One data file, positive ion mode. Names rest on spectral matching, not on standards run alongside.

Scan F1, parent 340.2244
Peak: 70.066 / 100 <C4H8N+> | Peak: 167.154 / 65 <C10H19N2+> | Peak: 223.144 / 64 <C12H19N2O2+> | Peak: 340.223 / 63 <precursor>
Peak: 195.149 / 42 <C11H19N2O+> | Peak: 243.170 / 32 <C12H23N2O3+ (loss of C5H7NO)> | Peak: 86.097 / 26 <C5H12N+> | Peak: 84.081 / 21 <C5H10N+>
Peak: 322.090 / 17 | Peak: 98.097 / 15 <C6H12N+> | Peak: 187.107 / 12 <C8H15N2O3+> | Peak: 153.139 / 11 <C9H17N2+>
Peak: 209.129 / 8 <C11H17N2O2+> | Peak: 181.133 / 8 <C10H17N2O+> | Peak: 304.081 / 7 | Peak: 208.060 / 7
Peak: 224.147 / 7 | Peak: 141.102 / 6 <C7H13N2O+>
Assignment: C17H30N3O4+; most likely C17H29N3O4 as [M+H]+. No structure assigned. Confidence 0.91. Retention 5.7 min.

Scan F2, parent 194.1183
Peak: 121.065 / 100 <C8H9O+ (loss of C3H7NO)> | Peak: 138.091 / 28 <C8H12NO+ (loss of C3H4O)> | Peak: 194.117 / 14 <precursor>
Assignment: C11H16NO2+; most likely C11H15NO2 as [M+H]+. No structure assigned. Class: Phenols. Confidence 0.97. Retention 5.8 min.
Chance of each structure for C11H15NO2 [M+H]+: N-[2-(4-hydroxyphenyl)ethyl]propanamide, CCC(=O)NCCc1ccc(O)cc1 48% | not listed 52%

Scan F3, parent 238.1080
Peak: 86.061 / 100 <C4H8NO+> | Peak: 107.049 / 23 <C7H7O+> | Peak: 104.071 / 21 <C4H10NO2+> | Peak: 238.107 / 18 <precursor>
Peak: 87.045 / 8 <C4H7O2+> | Peak: 197.129 / 5
Assignment: C12H16NO4+; most likely C12H15NO4 as [M+H]+. No structure assigned. Class: Carboxylic acids and derivatives. Confidence 0.90. Retention 5.8 min.
Chance of each structure for C12H15NO4 [M+H]+: 4-[[2-(4-hydroxyphenyl)acetyl]amino]butanoic acid, O=C(O)CCCNC(=O)Cc1ccc(O)cc1 (in silico) 14% | 4-[(2-phenoxyacetyl)amino]butanoic acid, O=C(O)CCCNC(=O)COc1ccccc1 8% | not listed 78%

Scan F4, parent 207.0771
Peak: 161.071 / 100 <C9H9N2O+ (loss of CH2O2)> | Peak: 207.076 / 41 <precursor> | Peak: 189.066 / 19 <C10H9N2O2+ (loss of H2O)> | Peak: 84.960 / 7
Assignment: C10H11N2O3+; most likely C10H10N2O3 as [M+H]+. No structure assigned. Confidence 0.93. Retention 5.8 min.

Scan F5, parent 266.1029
Peak: 130.050 / 100 <C5H8NO3+> | Peak: 148.060 / 41 <C5H10NO4+ (piece *NC(CCC(=O)O)C(=O)O)> | Peak: 91.055 / 35 <C7H7+ benzyl/tropylium> | Peak: 84.045 / 20 <C4H6NO+>
Peak: 102.055 / 19 <C4H8NO2+> | Peak: 201.102 / 7 | Peak: 220.097 / 5 <C12H14NO3+ (loss of CH2O2)>
Assignment: Putatively N-Phenylacetylglutamic acid (C13H15NO5, [M+H]+): O=C(O)CCC(NC(=O)Cc1ccccc1)C(=O)O. Compound class: Organic acids and derivatives > Carboxylic acids and derivatives. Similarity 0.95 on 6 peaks. Retention 5.8 min.

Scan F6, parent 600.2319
Peak: 120.081 / 100 <C8H10N+> | Peak: 281.113 / 40 <C13H17N2O5+> | Peak: 235.107 / 21 <C12H15N2O3+> | Peak: 166.086 / 21 <C9H12NO2+>
Peak: 600.228 / 18 <precursor> | Peak: 70.066 / 17 <C4H8N+> | Peak: 453.161 / 13 <C19H25N4O9+> | Peak: 173.055 / 12 <C6H9N2O4+>
Peak: 435.150 / 12 <C19H23N4O8+> | Peak: 70.029 / 10 <C3H4NO+> | Peak: 288.083 / 8 <C10H14N3O7+> | Peak: 320.124 / 8 <C15H18N3O5+>
Peak: 263.103 / 7 <C13H15N2O4+> | Peak: 127.050 / 6 <C5H7N2O2+> | Peak: 338.134 / 6 <C15H20N3O6+> | Peak: 217.097 / 6 <C12H13N2O2+>
Peak: 86.097 / 6 <C5H12N+> | Peak: 121.084 / 5
Assignment: C28H34N5O10+; most likely C28H33N5O10 as [M+H]+. No structure assigned. Class: Polypeptides. Confidence 0.99. Retention 5.8 min.
Chance of each structure for C28H33N5O10 [M+H]+: NC(Cc1ccccc1)C(=O)NC(CC(=O)O)C(=O)NCC(=O)NC(CC(=O)O)C(=O)NC(Cc1ccccc1)C(=O)O (in silico) 20% | not listed 80%

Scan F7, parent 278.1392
Peak: 188.071 / 100 <C11H10NO2+ (loss of C4H10O2)> | Peak: 278.138 / 83 <precursor> | Peak: 130.065 / 24 <C9H8N+> | Peak: 260.128 / 21 <C15H18NO3+ (loss of H2O)>
Peak: 232.133 / 11 <C14H18NO2+ (loss of CH2O2)> | Peak: 242.118 / 9 <C15H16NO2+ (loss of 2 H2O)> | Peak: 86.097 / 9 <C5H12N+> | Peak: 136.076 / 9 <C8H10NO+>
Peak: 214.122 / 8 <C14H16NO+ (loss of CH2O2 + H2O)> | Peak: 236.128 / 8 <C13H18NO3+ (loss of C2H2O)> | Peak: 189.075 / 6 | Peak: 202.122 / 5 <C13H16NO+ (loss of C2H4O3)>
Peak: 120.081 / 5 <C8H10N+> | Peak: 146.059 / 5 <C9H8NO+> | Peak: 260.187 / 5 | Peak: 184.112 / 5 <C13H14N+ (loss of C2H6O4)>
Assignment: C15H20NO4+; most likely C15H19NO4 as [M+H]+. No structure assigned. Confidence 0.95. Retention 5.8 min.

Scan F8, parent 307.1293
Peak: 116.071 / 100 <C5H10NO2+> | Peak: 173.092 / 52 <C7H13N2O3+> | Peak: 70.066 / 21 <C4H8N+> | Peak: 289.118 / 20 <C15H17N2O4+ (loss of H2O)>
Peak: 107.049 / 13 <C7H7O+> | Peak: 192.065 / 7 <C10H10NO3+> | Peak: 245.128 / 5 <C14H17N2O2+ (loss of CH2O3)>
Assignment: C15H19N2O5+; most likely C15H18N2O5 as [M+H]+. No structure assigned. Class: Carboxylic acids and derivatives. Confidence 0.87. Retention 5.8 min.
Chance of each structure for C15H18N2O5 [M+H]+: O=C(COc1ccccc1)NCC(=O)N1CCCC1C(=O)O 12% | Carbobenzoxyglycyl-proline, O=C(NCC(=O)N1CCCC1C(=O)O)OCc1ccccc1 9% | not listed 79%

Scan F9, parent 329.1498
Peak: 243.076 / 100 <C13H11N2O3+ (loss of C5H10O)> | Peak: 329.150 / 95 <precursor> | Peak: 69.071 / 75 <C5H9+> | Peak: 311.139 / 66 <C18H19N2O3+ (loss of H2O)>
Peak: 232.058 / 63 | Peak: 128.107 / 47 <C7H14NO+> | Peak: 285.160 / 39 <C17H21N2O2+ (loss of CO2)> | Peak: 241.170 / 35 <C16H21N2+ (loss of C2O4)>
Peak: 211.136 / 28 <C15H17N+•> | Peak: 197.071 / 23 <C12H9N2O+> | Peak: 265.134 / 20 <C17H17N2O+ (loss of CH2O2 + H2O)> | Peak: 224.144 / 19 <C16H18N+>
Peak: 195.075 / 15 | Peak: 195.113 / 12 <C10H15N2O2+> | Peak: 217.117 / 12 | Peak: 213.123 / 12 <C10H17N2O3+>
Peak: 240.138 / 11 <C16H18NO+ (loss of C2H3NO3)> | Peak: 86.097 / 11 <C5H12N+>
Assignment: C18H21N2O4+; most likely C18H20N2O4 as [M+H]+. No structure assigned. Confidence 0.84. Retention 5.9 min.

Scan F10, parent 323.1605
Peak: 218.117 / 100 <C13H16NO2+> | Peak: 144.065 / 75 <C6H10NO3+> | Peak: 323.159 / 50 <precursor> | Peak: 159.080 / 28 <C11H11O+>
Peak: 98.060 / 20 <C5H8NO+> | Peak: 281.149 / 15 <C14H21N2O4+ (loss of C2H2O)> | Peak: 305.149 / 13 <C16H21N2O4+ (loss of H2O)> | Peak: 235.144 / 12 <C13H19N2O2+ (loss of C3H4O3)>
Peak: 219.121 / 8 | Peak: 176.107 / 8 <C11H14NO+> | Peak: 121.065 / 5 <C8H9O+> | Peak: 154.047 / 5
Peak: 180.102 / 4 <C10H14NO2+> | Peak: 145.069 / 4
Assignment: Best formula C16H22N2O5 as [M+H]+; not identified further. Retention 5.9 min.

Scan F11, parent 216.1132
Peak: 105.070 / 100 <C8H9+> | Peak: 216.113 / 93 <precursor> | Peak: 122.097 / 65 <C8H12N+ (loss of C4H2N2O)> | Peak: 174.102 / 57 <C10H12N3+ (loss of C2H2O)>
Peak: 113.035 / 51 | Peak: 192.967 / 15 | Peak: 198.103 / 15 <C12H12N3+ (loss of H2O)> | Peak: 113.964 / 14
Peak: 70.066 / 11 <C4H8N+> | Peak: 175.106 / 8 | Peak: 95.024 / 7 <C4H3N2O+> | Peak: 131.974 / 6
Peak: 197.128 / 6 | Peak: 130.065 / 6 <C9H8N+ (loss of C3H6N2O)> | Peak: 174.977 / 5 | Peak: 211.144 / 5
Peak: 209.127 / 5 | Peak: 86.097 / 4
Assignment: C12H14N3O+; most likely C12H13N3O as [M+H]+. No structure assigned. Confidence 0.91. Retention 5.9 min.

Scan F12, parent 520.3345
Peak: 89.060 / 100 <C4H9O2+> | Peak: 133.086 / 66 <C6H13O3+> | Peak: 177.112 / 22 <C8H17O4+> | Peak: 503.305 / 20 <C22H47O12+ (loss of NH3)>
Peak: 87.044 / 7 <C4H7O2+> | Peak: 70.066 / 5 | Peak: 221.138 / 4 <C10H21O5+>
Assignment: Composition C22H50NO12+; not identified further. Class: Organooxygen compounds. Confidence 0.98. Retention 6.0 min.

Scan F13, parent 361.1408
Peak: 273.123 / 100 <C15H17N2O3+ (loss of C3H4O3)> | Peak: 361.139 / 69 <precursor> | Peak: 301.118 / 56 <C16H17N2O4+ (loss of C2H4O2)> | Peak: 283.107 / 38 <C16H15N2O3+ (loss of C2H6O3)>
Peak: 255.112 / 37 <C15H15N2O2+> | Peak: 333.144 / 26 <C17H21N2O5+ (loss of CO)> | Peak: 343.128 / 18 <C18H19N2O5+ (loss of H2O)> | Peak: 227.117 / 12 <C14H15N2O+>
Peak: 315.134 / 10 <C17H19N2O4+ (loss of CH2O2)> | Peak: 178.086 / 9 <C10H12NO2+> | Peak: 274.126 / 7 | Peak: 199.123 / 7 <C13H15N2+>
Peak: 200.094 / 5 | Peak: 213.102 / 5 <C13H13N2O+> | Peak: 241.097 / 4 <C14H13N2O2+> | Peak: 302.121 / 4
Peak: 185.107 / 4 <C12H13N2+>
Assignment: C18H21N2O6+; most likely C18H20N2O6 as [M+H]+. No structure assigned. Confidence 0.97. Retention 6.0 min.
Chance of each structure for C18H20N2O6 [M+H]+: CC1=C(CCC(=O)O)C(=Cc2[nH]c(C=O)c(C)c2CCC(=O)O)NC1=O (in silico) 9% | Cc1c(-c2[nH]c(C=O)c(CCC(=O)O)c2C)[nH]c(C=O)c1CCC(=O)O (in silico) 3% | Cc1c(C=O)[nH]c(-c2[nH]c(C=O)c(C)c2CCC(=O)O)c1CCC(=O)O (in silico) 3% | not listed 85%

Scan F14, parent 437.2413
Peak: 70.066 / 100 <C4H8N+> | Peak: 229.154 / 50 <C11H21N2O3+> | Peak: 213.123 / 44 <C10H17N2O3+> | Peak: 181.097 / 12 <C9H13N2O2+>
Peak: 86.097 / 9 <C5H12N+> | Peak: 209.092 / 9 <C10H13N2O3+> | Peak: 183.150 / 8 <C10H19N2O+> | Peak: 151.050 / 8 <C7H7N2O2+>
Peak: 116.071 / 8 <C5H10NO2+> | Peak: 84.081 / 4 <C5H10N+>
Assignment: C21H33N4O6+; most likely C21H32N4O6 as [M+H]+. No structure assigned. Class: Polypeptides. Confidence 0.95. Retention 6.1 min.

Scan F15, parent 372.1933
Peak: 201.138 / 100 <C13H17N2+> | Peak: 257.128 / 76 <C15H17N2O2+> | Peak: 132.081 / 69 <C9H10N+> | Peak: 128.071 / 51 <C6H10NO2+>
Peak: 229.133 / 46 <C14H17N2O+> | Peak: 372.192 / 32 <precursor> | Peak: 275.139 / 32 <C15H19N2O3+ (loss of C5H7NO)> | Peak: 70.066 / 17 <C4H8N+>
Peak: 84.081 / 12 <C5H10N+> | Peak: 299.175 / 6 <C18H23N2O2+ (loss of C2H3NO2)> | Peak: 202.142 / 5 | Peak: 258.131 / 5
Assignment: C20H26N3O4+; most likely C20H25N3O4 as [M+H]+. No structure assigned. Class: Carboxylic acids and derivatives. Confidence 0.98. Retention 6.1 min.

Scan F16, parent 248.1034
Peak: 188.070 / 100 <C11H10NO2+ (piece *C(Cc1c[nH]c2ccccc12)C(=O)O)> | Peak: 159.091 / 26 <C10H11N2+ tryptophan immonium> | Peak: 146.060 / 20 <C9H8NO+> | Peak: 205.097 / 17 <C11H13N2O2+ (loss of HNCO)>
Peak: 231.076 / 15 <C12H11N2O3+ (loss of NH3)> | Peak: 185.071 / 10 <C11H9N2O+ (loss of CH5NO2)> | Peak: 187.086 / 9 <C11H11N2O+ (loss of CH3NO2)> | Peak: 189.074 / 7
Peak: 202.098 / 6 <C11H12N3O+ (loss of CH2O2)>
Assignment: C12H13N3O3, [M+H]+, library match (level 2). SMILES NC(=O)NC(Cc1c[nH]c2ccccc12)C(=O)O. Retention 6.1 min.

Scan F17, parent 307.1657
Peak: 114.091 / 100 <C6H12NO+> | Peak: 208.097 / 18 <C11H14NO3+ (loss of C5H9NO)> | Peak: 86.097 / 16 <C5H12N+> | Peak: 307.165 / 15 <precursor>
Peak: 162.091 / 6 <C10H12NO+> | Peak: 72.081 / 5 <C4H10N+>
Assignment: C16H23N2O4+; most likely C16H22N2O4 as [M+H]+. No structure assigned. Class: Carboxylic acids and derivatives. Confidence 0.99. Retention 6.1 min.
Chance of each structure for C16H22N2O4 [M+H]+: Acetyl-valyl-phenylalanine, CC(=O)NC(C(=O)NC(Cc1ccccc1)C(=O)O)C(C)C 7% | acetyl-phenylalanylvaline, CC(=O)NC(Cc1ccccc1)C(=O)NC(C(=O)O)C(C)C 6% | not listed 87%

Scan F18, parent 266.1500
Peak: 144.081 / 100 <C10H10N+> | Peak: 248.139 / 40 <C13H18N3O2+ (loss of H2O)> | Peak: 84.056 / 34 <C3H6N3+> | Peak: 181.076 / 21 <C12H9N2+ (loss of CH11NO3)>
Peak: 128.045 / 15 <C4H6N3O2+> | Peak: 266.150 / 8 <precursor> | Peak: 122.097 / 7 <C8H12N+> | Peak: 145.084 / 7
Peak: 220.144 / 7 <C12H18N3O+ (loss of CH2O2)> | Peak: 110.035 / 6 <C4H4N3O+> | Peak: 230.129 / 5 <C13H16N3O+ (loss of 2 H2O)> | Peak: 105.070 / 5 <C8H9+>
Peak: 102.055 / 4 <C4H8NO2+>
Assignment: C13H20N3O3+; most likely C13H19N3O3 as [M+H]+. No structure assigned. Confidence 0.78. Retention 6.1 min.

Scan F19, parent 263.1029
Peak: 120.081 / 100 <C8H10N+> | Peak: 217.097 / 41 <C12H13N2O2+ (loss of CH2O2)> | Peak: 98.024 / 18 <C4H4NO2+> | Peak: 263.104 / 8 <precursor>
Peak: 166.086 / 6 <C9H12NO2+ (loss of C4H3NO2)> | Peak: 121.084 / 5
Assignment: C13H15N2O4+; most likely C13H14N2O4 as [M+H]+. No structure assigned. Class: Carboxylic acids and derivatives. Confidence 0.98. Retention 6.1 min.
Chance of each structure for C13H14N2O4 [M+H]+: NC(=O)C=CC(=O)NC(Cc1ccccc1)C(=O)O (in silico) 16% | not listed 84%

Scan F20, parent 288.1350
Peak: 195.076 / 100 <C9H11N2O3+ (loss of C6H7N)> | Peak: 128.107 / 58 <C7H14NO+> | Peak: 125.071 / 55 <C6H9N2O+> | Peak: 153.066 / 33 <C7H9N2O2+>
Peak: 246.131 / 14 | Peak: 70.066 / 13 <C4H8N+> | Peak: 174.055 / 12 <C10H8NO2+> | Peak: 174.113 / 8
Peak: 260.091 / 8 | Peak: 241.133 / 8 | Peak: 196.079 / 4
Assignment: Composition C15H18N3O3+; not identified further. Confidence 1.00. Retention 6.1 min.

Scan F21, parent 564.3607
Peak: 89.060 / 100 <C4H9O2+> | Peak: 133.086 / 69 <C6H13O3+> | Peak: 177.112 / 24 <C8H17O4+> | Peak: 547.332 / 16 <C24H51O13+ (loss of NH3)>
Peak: 70.066 / 11 | Peak: 87.044 / 10 <C4H7O2+> | Peak: 131.070 / 4 <C6H11O3+> | Peak: 221.139 / 4 <C10H21O5+>
Assignment: Composition C24H54NO13+; not identified further. Class: Organooxygen compounds. Confidence 1.00. Retention 6.2 min.

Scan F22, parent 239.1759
Peak: 221.164 / 100 <C13H21N2O+ (loss of H2O)> | Peak: 203.154 / 22 <C13H19N2+ (loss of 2 H2O)> | Peak: 113.035 / 18 <C4H5N2O2+> | Peak: 135.092 / 11 <C8H11N2+>
Peak: 222.168 / 8 | Peak: 147.091 / 7 | Peak: 95.024 / 5 <C4H3N2O+>
Assignment: Ion formula probably C13H23N2O2+. Confidence 0.64. Retention 6.2 min.

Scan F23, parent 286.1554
Peak: 245.128 / 100 <C14H17N2O2+ (loss of C2H3N)> | Peak: 70.066 / 28 <C4H8N+> | Peak: 120.081 / 24 <C8H10N+> | Peak: 246.131 / 10
Peak: 217.133 / 8 <C13H17N2O+ (loss of C3H3NO)> | Peak: 154.073 / 5
Assignment: Ion formula probably C16H20N3O2+. Confidence 0.79. Retention 6.2 min.

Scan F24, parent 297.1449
Peak: 297.144 / 100 <precursor> | Peak: 175.086 / 89 <C10H11N2O+> | Peak: 84.056 / 58 | Peak: 279.134 / 42 <C14H19N2O4+ (loss of H2O)>
Peak: 163.086 / 33 <C9H11N2O+> | Peak: 280.202 / 29 | Peak: 262.191 / 11 | Peak: 215.117 / 9 <C13H15N2O+ (loss of CH6O4)>
Peak: 261.124 / 9 <C14H17N2O3+ (loss of 2 H2O)> | Peak: 205.097 / 9 <C11H13N2O2+ (loss of C3H8O3)> | Peak: 243.113 / 8 <C14H15N2O2+ (loss of 3 H2O)> | Peak: 187.087 / 7 <C11H11N2O+>
Peak: 81.034 / 7 <C5H5O+> | Peak: 176.090 / 6 | Peak: 86.097 / 5 <C5H12N+> | Peak: 147.091 / 5 <C9H11N2+>
Peak: 280.137 / 4 | Peak: 99.044 / 4 <C5H7O2+>
Assignment: C14H21N2O5+; most likely C14H20N2O5 as [M+H]+. No structure assigned. Class: Benzimidazoles. Confidence 0.94. Retention 6.2 min.
Chance of each structure for C14H20N2O5 [M+H]+: Cc1cc2[nH]c(=O)n(CC(O)C(O)C(O)CO)c2cc1C (in silico) 16% | not listed 84%

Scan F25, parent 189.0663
Peak: 161.071 / 100 <C9H9N2O+ (loss of CO)> | Peak: 189.066 / 24 <precursor> | Peak: 146.060 / 9 <C9H8NO+ (loss of HNCO)> | Peak: 144.044 / 7 <C9H6NO+ (loss of CH3NO)>
Peak: 148.042 / 5 | Peak: 162.074 / 4
Assignment: C10H9N2O2+; most likely C10H8N2O2 as [M+H]+. No structure assigned. Confidence 0.92. Retention 6.2 min.

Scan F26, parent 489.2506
Peak: 245.128 / 100 <C14H17N2O2+> | Peak: 70.066 / 28 <C4H8N+> | Peak: 120.081 / 11 <C8H10N+> | Peak: 246.131 / 6
Peak: 217.133 / 5 <C13H17N2O+> | Peak: 242.092 / 5 <C13H12N3O2+> | Peak: 86.097 / 5 <C5H12N+>
Assignment: Composition C28H33N4O4+; not identified further. Class: Carboxylic acids and derivatives. Confidence 1.00. Retention 6.2 min.

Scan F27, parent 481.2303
Peak: 201.123 / 100 <C9H17N2O3+> | Peak: 253.118 / 87 <C12H17N2O4+> | Peak: 166.086 / 54 <C9H12NO2+> | Peak: 86.097 / 50 <C5H12N+>
Peak: 229.118 / 41 <C10H17N2O4+> | Peak: 316.150 / 27 <C13H22N3O6+> | Peak: 207.113 / 17 <C11H15N2O2+> | Peak: 120.081 / 15 <C8H10N+>
Peak: 60.045 / 14 <C2H6NO+> | Peak: 481.228 / 10 <precursor> | Peak: 463.218 / 10 <C22H31N4O7+ (loss of H2O)> | Peak: 70.066 / 9 <C4H8N+>
Peak: 183.113 / 7 <C9H15N2O2+> | Peak: 298.137 / 7 | Peak: 155.118 / 6 <C8H15N2O+> | Peak: 254.122 / 5
Peak: 184.097 / 5 <C9H14NO3+> | Peak: 235.108 / 4 <C12H15N2O3+>
Assignment: C22H33N4O8+; most likely C22H32N4O8 as [M+H]+. No structure assigned. Class: Polypeptides. Confidence 0.98. Retention 6.2 min.
Chance of each structure for C22H32N4O8 [M+H]+: CC(C)CC(NC(=O)C(N)CC(=O)O)C(=O)NC(CO)C(=O)NC(Cc1ccccc1)C(=O)O (in silico) 8% | CCC(C)C(NC(=O)C(N)CC(=O)O)C(=O)NC(CO)C(=O)NC(Cc1ccccc1)C(=O)O (in silico) 6% | not listed 86%

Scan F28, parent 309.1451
Peak: 175.087 / 100 <C10H11N2O+> | Peak: 309.145 / 97 <precursor> | Peak: 291.134 / 85 <C15H19N2O4+ (loss of H2O)> | Peak: 81.034 / 22 <C5H5O+>
Peak: 71.050 / 10 <C4H7O+> | Peak: 99.045 / 9 <C5H7O2+> | Peak: 292.138 / 9 | Peak: 273.124 / 7 <C15H17N2O3+ (loss of 2 H2O)>
Peak: 176.090 / 6 | Peak: 69.034 / 5 <C4H5O+>
Assignment: C15H21N2O5+; most likely C15H20N2O5 as [M+H]+. No structure assigned. Class: Diazanaphthalenes. Confidence 0.99. Retention 6.3 min.
Chance of each structure for C15H20N2O5 [M+H]+: Cc1cc2ncc(=O)n(CC(O)C(O)C(O)CO)c2cc1C 44% | not listed 56%

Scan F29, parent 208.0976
Peak: 120.081 / 100 <C8H10N+ phenylalanine immonium> | Peak: 166.086 / 41 <C9H12NO2+ (loss of C2H2O)> | Peak: 162.091 / 21 <C10H12NO+ (loss of CH2O2)> | Peak: 84.960 / 15
Peak: 143.997 / 6 | Peak: 147.055 / 6 | Peak: 148.075 / 6 | Peak: 114.055 / 5
Assignment: C11H13NO3, seen as [M+H]+. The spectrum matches N-acetylphenylalanine, CC(=O)NC(Cc1ccccc1)C(=O)O (MSI level 2). (Organic acids and derivatives / Carboxylic acids and derivatives). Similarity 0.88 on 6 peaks. Retention 6.3 min.

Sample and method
Organisms in the study include: Maribacter ulvicola strain DSM 15366, Algoriphagus sp. PR1, Zobellia uliginosa, Labrenzia sp. 011
Preparation in this study: Cultures in marine broth; SPE extraction eluted with 20, 50 and 100% methanol; analysed by high-resolution ESI LC-MS/MS.
Medium: marine broth
Extract: SPE with methanol steps (20, 50, 100%)
Study: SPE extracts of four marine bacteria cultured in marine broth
Keywords: Marine bacteria
